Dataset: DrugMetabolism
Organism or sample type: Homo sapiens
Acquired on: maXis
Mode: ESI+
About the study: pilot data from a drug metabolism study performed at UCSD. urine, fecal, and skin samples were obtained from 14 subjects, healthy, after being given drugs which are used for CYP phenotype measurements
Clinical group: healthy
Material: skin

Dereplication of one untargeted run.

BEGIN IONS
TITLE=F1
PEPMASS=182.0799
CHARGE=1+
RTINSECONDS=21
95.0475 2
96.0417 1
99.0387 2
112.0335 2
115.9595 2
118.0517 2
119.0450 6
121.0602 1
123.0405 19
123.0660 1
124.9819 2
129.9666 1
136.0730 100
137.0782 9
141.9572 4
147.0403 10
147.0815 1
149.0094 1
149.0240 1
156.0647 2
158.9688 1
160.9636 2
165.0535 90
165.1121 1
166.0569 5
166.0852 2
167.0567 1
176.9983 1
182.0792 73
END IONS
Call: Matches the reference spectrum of Tyrosine. Formula C9H11NO3, ion [M+H]+, structure NC(Cc1ccc(O)cc1)C(=O)O. Compound class: Organic acids and derivatives > Carboxylic acids and derivatives.
Annotated peaks: 165.0535: C9H9O3+ (NH3 lost) | 182.0792: precursor

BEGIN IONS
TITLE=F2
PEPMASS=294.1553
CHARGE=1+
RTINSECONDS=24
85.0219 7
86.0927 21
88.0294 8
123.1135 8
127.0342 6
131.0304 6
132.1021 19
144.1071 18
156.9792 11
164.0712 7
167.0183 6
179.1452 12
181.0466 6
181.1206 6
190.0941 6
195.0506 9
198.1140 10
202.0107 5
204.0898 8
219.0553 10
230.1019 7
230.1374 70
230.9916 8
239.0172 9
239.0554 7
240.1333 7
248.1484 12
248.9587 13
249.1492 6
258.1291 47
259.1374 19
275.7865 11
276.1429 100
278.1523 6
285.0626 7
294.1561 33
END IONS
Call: Ion C12H24NO7+, likely [M+H]+ of C12H23NO7; structure open. Confidence 0.90.
Annotated peaks: 132.1021: C6H14NO2+ (C6H10O5 lost) | 164.0712: C9H10NO2+ (C3H14O5 lost) | 167.0183: C4H7O7+ (C8H17N lost) | 181.1206: C11H17O2+ (CH7NO5 lost) | 195.0506: C6H11O7+ (C6H13N lost) | 230.1019: C10H16NO5+ (C2H8O2 lost) | 230.1374: C11H20NO4+ (CH2O2 + H2O lost) | 248.1484: C11H22NO5+ (CH2O2 lost) | 276.1429: C12H22NO6+ (H2O lost) | 294.1561: precursor

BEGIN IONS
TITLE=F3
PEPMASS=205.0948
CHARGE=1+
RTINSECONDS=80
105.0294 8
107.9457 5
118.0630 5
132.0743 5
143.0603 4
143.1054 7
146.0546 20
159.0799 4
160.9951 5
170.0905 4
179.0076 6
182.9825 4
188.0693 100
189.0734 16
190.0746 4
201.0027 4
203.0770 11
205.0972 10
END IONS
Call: Tryptophan, NC(Cc1c[nH]c2ccccc12)C(=O)O; C11H12N2O2, [M+H]+. No standard was run. Class: Indoles and derivatives. Confidence 0.92.
Ranked candidates for C11H12N2O2 [M+H]+: 0.92 Tryptophan, NC(Cc1c[nH]c2ccccc12)C(=O)O | 0.08 other
Annotated peaks: 118.0630: C8H8N+ from *c1c[nH]c2ccccc12 | 143.0603: C9H7N2+ (C2H6O2 lost) | 188.0693: C11H10NO2+ (NH3 lost) | 205.0972: precursor

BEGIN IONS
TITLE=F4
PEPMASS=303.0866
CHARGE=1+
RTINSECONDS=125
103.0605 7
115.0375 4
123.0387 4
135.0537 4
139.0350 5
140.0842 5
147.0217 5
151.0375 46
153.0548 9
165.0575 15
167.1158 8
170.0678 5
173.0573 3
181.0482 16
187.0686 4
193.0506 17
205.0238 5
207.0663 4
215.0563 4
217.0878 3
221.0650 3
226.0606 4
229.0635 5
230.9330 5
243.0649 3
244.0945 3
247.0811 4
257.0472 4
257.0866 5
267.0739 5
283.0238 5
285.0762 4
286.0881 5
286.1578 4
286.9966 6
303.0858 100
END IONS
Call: Composition C16H15O6+; not identified further. Confidence 0.92.
Annotated peaks: 115.0375: C5H7O3+ (C11H8O3 lost) | 151.0375: C8H7O3+ (C8H8O3 lost) | 153.0548: C8H9O3+ (C8H6O3 lost) | 173.0573: C11H9O2+ (C5H6O4 lost) | 181.0482: C9H9O4+ (C7H6O2 lost) | 193.0506: C10H9O4+ (C6H6O2 lost) | 207.0663: C11H11O4+ (C5H4O2 lost) | 215.0563: C9H11O6+ (C7H4 lost) | 243.0649: C14H11O4+ (C2H4O2 lost) | 285.0762: C16H13O5+ (H2O lost) | 303.0858: precursor

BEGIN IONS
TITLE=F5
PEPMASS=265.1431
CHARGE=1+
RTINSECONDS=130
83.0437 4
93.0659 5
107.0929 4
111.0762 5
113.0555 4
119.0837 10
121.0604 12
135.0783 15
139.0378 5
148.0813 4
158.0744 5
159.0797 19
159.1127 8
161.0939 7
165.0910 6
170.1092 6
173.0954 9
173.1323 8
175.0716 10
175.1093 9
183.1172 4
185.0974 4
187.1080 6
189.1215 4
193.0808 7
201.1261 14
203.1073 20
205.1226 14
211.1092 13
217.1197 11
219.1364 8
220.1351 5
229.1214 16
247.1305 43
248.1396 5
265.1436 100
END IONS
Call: Composition C15H21O4+; not identified further. Confidence 1.00.
Annotated peaks: 119.0837: C9H11+ (C6H10O4 lost) | 135.0783: C9H11O+ (C6H10O3 lost) | 139.0378: C7H7O3+ (C8H14O lost) | 159.0797: C11H11O+ (C4H10O3 lost) | 161.0939: C11H13O+ (C4H8O3 lost) | 165.0910: C10H13O2+ (C5H8O2 lost) | 173.0954: C12H13O+ (C3H8O3 lost) | 173.1323: C13H17+ (C2H4O4 lost) | 175.1093: C12H15O+ (C3H6O3 lost) | 183.1172: C14H15+ (CH6O4 lost) | 201.1261: C14H17O+ (CH2O2 + H2O lost) | 203.1073: C13H15O2+ (C2H6O2 lost) | 205.1226: C13H17O2+ (C2H4O2 lost) | 211.1092: C15H15O+ (3 H2O lost) | 217.1197: C14H17O2+ (CH4O2 lost) | 219.1364: C14H19O2+ (CH2O2 lost) | 229.1214: C15H17O2+ (2 H2O lost) | 247.1305: C15H19O3+ (H2O lost) | 265.1436: precursor
